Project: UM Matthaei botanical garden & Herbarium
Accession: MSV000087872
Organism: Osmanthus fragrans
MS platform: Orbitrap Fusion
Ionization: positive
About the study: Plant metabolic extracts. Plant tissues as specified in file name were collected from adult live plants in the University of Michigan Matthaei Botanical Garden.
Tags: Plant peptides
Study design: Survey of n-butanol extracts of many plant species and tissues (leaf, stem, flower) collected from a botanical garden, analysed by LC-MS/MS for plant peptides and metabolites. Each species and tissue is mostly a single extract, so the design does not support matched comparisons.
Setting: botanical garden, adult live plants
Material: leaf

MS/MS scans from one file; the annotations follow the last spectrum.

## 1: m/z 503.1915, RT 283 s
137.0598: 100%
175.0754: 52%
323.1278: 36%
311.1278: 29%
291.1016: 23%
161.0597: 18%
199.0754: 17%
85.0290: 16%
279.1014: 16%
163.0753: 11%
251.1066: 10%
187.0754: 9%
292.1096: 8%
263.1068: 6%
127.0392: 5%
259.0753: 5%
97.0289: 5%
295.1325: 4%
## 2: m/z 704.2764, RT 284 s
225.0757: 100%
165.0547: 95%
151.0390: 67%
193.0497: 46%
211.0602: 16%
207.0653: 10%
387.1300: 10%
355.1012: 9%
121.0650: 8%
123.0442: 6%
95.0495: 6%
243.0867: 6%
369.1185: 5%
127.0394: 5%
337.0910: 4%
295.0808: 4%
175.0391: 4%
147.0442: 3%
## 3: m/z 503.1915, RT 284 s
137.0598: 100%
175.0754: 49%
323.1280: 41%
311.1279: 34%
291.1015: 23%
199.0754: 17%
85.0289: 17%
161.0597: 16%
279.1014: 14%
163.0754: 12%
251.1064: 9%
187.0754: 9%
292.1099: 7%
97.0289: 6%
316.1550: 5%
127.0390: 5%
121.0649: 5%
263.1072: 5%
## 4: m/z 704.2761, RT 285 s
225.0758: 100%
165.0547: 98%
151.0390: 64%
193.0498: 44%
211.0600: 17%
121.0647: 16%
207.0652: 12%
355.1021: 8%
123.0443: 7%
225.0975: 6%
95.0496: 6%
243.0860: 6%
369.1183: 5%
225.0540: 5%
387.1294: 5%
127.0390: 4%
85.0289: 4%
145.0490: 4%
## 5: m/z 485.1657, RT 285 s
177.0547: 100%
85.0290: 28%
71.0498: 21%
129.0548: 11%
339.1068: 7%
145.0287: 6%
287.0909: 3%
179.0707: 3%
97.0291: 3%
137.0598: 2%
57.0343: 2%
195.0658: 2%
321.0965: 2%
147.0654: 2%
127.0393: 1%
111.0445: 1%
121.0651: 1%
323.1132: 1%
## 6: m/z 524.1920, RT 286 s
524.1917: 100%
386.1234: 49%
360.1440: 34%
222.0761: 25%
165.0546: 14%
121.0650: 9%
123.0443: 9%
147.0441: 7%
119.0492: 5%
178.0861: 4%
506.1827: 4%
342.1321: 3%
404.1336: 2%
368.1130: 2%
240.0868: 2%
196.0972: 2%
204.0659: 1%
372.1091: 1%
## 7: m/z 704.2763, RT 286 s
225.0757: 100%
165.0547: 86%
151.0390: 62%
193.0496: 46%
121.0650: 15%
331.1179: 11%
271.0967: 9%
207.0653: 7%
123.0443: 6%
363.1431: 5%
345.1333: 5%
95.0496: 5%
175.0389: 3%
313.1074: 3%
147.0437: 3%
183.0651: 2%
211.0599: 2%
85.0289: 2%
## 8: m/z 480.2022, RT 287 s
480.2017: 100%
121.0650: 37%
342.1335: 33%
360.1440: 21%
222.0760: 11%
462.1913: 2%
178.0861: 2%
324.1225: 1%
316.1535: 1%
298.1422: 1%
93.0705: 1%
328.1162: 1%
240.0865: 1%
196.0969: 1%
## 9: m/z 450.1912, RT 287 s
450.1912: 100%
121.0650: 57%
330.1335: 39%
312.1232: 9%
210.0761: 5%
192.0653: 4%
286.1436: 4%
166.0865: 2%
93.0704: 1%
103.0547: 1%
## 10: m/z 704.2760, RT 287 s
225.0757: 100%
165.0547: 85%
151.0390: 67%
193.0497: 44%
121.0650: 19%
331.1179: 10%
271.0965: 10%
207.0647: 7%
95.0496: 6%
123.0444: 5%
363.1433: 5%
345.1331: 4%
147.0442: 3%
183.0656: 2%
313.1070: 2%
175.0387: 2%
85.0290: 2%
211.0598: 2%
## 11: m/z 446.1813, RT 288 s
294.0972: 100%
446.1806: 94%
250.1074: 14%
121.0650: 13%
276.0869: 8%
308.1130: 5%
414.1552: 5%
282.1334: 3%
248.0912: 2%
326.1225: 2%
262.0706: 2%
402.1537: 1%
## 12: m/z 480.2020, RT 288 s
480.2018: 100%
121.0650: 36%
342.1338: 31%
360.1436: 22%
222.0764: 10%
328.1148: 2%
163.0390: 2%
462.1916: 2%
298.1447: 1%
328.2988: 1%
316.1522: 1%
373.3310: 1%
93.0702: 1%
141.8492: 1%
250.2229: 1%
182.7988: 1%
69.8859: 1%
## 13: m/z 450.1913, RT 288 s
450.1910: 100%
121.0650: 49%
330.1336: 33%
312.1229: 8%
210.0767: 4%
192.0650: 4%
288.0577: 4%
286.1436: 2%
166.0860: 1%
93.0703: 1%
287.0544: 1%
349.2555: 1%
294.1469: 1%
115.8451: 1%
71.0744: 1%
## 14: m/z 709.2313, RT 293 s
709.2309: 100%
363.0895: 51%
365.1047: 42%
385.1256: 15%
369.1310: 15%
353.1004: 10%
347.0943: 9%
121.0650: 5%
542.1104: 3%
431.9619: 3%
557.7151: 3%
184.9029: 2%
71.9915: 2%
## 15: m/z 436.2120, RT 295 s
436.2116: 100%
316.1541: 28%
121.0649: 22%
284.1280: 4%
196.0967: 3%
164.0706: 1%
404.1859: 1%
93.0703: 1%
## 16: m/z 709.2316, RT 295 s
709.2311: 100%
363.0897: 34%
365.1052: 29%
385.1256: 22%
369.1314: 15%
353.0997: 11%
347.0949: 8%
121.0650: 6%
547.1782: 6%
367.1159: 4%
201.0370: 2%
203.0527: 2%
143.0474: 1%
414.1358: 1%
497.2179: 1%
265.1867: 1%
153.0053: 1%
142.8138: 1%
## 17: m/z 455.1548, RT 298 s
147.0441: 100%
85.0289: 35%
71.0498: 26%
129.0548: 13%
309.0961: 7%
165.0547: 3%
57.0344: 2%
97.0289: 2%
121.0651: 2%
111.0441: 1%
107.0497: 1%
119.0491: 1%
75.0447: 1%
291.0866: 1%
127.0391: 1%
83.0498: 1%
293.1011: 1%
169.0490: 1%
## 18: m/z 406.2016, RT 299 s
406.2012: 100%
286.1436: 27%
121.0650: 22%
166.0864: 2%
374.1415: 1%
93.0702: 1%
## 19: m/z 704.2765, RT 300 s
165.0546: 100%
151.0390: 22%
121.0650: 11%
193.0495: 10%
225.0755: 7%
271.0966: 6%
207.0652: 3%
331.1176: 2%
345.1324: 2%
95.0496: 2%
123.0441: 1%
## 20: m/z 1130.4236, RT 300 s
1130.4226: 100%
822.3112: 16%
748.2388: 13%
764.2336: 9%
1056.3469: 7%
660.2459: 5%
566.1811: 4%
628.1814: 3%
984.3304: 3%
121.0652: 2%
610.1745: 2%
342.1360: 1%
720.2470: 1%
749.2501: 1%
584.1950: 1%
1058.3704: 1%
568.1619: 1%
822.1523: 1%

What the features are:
1 (503.1915): Composition C26H31O10+; not identified further.
2 (704.2764): [M+NH4]+, C31H42O17, C(=O)(CC1C(C(=O)OC)=COC(OC2OC(CO)C(O)C(O)C2O)C1=CC)OCC1OC(OCCc2ccc(O)cc2)C(O)C(O)C1O, Nuezhenide [level 2] Stereochemistry is not determined.
3 (503.1915): Composition C26H31O10+; not identified further.
4 (704.2761): C31H42O17, seen as [M+NH4]+. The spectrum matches Nuezhenide, c1cc(CCOC2OC(COC(=O)CC3C(C(=O)OC)=COC(OC4OC(CO)C(O)C(O)C4O)C3=CC)C(O)C(O)C2O)ccc1O (MSI level 2). No standard was run, so an isomer is possible.
5 (485.1657): Composition C22H29O12+; not identified further.
6 (524.1920): Composition C28H30NO9+; not identified further.
7 (704.2763): Putatively Nuezhenide (C31H42O17, [M+NH4]+): c1(CCOC2OC(COC(=O)CC3C(C(=O)OC)=COC(OC4OC(CO)C(O)C(O)C4O)C3=CC)C(O)C(O)C2O)ccc(O)cc1 A positional isomer or stereoisomer could give the same spectrum.
8 (480.2022): Ion formula probably C27H30NO7+.
9 (450.1912): Ion formula probably C26H28NO6+.
10 (704.2760): Nuezhenide, C31H42O17, [M+NH4]+, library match (level 2). SMILES CC=C1C(OC2OC(CO)C(O)C(O)C2O)OC=C(C(=O)OC)C1CC(=O)OCC1OC(OCCc2ccc(O)cc2)C(O)C(O)C1O Stereochemistry is not determined.
11 (446.1813): The ion is best explained as C23H28NO8+.
12 (480.2020): Ion formula probably C27H30NO7+.
13 (450.1913): Ion formula probably C26H28NO6+.
14 (709.2313): Level 3: C31H42O17 | [M+Na]+ | Excelside b or isomer | CC=C1C(OC2OC(COC3OC(CO)C(O)C(O)C3O)C(O)C(O)C2O)OC=C(C(=O)OC)C1CC(=O)OCCc1ccc(O)cc1
15 (436.2120): Likely formula C26H29NO5 ([M+H]+, ion C26H30NO5+).
16 (709.2316): Formula C31H42O17, ion [M+Na]+. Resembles Excelside b (CC=C1C(OC2OC(COC3OC(CO)C(O)C(O)C3O)C(O)C(O)C2O)OC=C(C(=O)OC)C1CC(=O)OCCc1ccc(O)cc1) but not peak for peak; possibly an isomer.
17 (455.1548): Composition C21H27O11+; not identified further.
18 (406.2016): The ion is best explained as C25H28NO4+.
19 (704.2765): [M+NH4]+, C31H42O17, CC=C1C(OC2OC(CO)C(O)C(O)C2O)OC=C(C(=O)OC)C1CC(=O)OCC1OC(OCCc2ccc(O)cc2)C(O)C(O)C1O, Nuezhenide [level 2] A positional isomer or stereoisomer could give the same spectrum.
20 (1130.4236): No confident match or formula.
